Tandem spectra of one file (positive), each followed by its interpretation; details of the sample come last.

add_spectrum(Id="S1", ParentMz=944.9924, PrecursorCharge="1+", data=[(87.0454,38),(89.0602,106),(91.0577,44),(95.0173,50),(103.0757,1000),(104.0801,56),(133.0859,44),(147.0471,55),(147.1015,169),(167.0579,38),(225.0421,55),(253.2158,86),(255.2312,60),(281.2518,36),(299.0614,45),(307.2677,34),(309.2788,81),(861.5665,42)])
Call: Unknown. Retention 10.6 min.

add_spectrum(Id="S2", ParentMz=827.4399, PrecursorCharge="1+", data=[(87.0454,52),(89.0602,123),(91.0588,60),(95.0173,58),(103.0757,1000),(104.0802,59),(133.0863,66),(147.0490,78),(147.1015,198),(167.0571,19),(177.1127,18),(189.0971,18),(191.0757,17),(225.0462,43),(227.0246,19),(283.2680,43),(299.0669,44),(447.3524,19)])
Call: Unassigned. Retention 10.7 min.

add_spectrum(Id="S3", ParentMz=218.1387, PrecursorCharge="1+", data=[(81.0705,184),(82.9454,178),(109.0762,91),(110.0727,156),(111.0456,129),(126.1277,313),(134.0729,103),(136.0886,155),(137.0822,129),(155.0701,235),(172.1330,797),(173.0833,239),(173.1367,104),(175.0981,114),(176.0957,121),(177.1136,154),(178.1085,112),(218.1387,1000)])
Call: Ion formula C10H20NO4+; adduct and structure open. Likely class: Carboxylic acids and derivatives. Estimated probability 1.00. Retention 10.8 min.

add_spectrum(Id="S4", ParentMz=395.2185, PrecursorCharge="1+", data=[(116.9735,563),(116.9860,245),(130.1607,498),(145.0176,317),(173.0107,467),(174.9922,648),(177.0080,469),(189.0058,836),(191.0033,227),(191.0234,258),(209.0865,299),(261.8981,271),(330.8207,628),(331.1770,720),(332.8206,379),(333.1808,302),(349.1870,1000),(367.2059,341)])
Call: No confident match or formula. Retention 10.9 min.

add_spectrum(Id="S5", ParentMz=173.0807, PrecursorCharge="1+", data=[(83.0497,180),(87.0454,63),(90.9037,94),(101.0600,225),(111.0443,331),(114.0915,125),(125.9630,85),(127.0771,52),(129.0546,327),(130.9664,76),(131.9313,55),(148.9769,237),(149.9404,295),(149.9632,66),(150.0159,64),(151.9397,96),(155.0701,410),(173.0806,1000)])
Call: Ion formula C8H13O4+; adduct and structure open. Possibly formed in the source. Estimated probability 0.99. Retention 11.5 min.

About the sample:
Source: Homo sapiens
MS platform: Q Exactive
Study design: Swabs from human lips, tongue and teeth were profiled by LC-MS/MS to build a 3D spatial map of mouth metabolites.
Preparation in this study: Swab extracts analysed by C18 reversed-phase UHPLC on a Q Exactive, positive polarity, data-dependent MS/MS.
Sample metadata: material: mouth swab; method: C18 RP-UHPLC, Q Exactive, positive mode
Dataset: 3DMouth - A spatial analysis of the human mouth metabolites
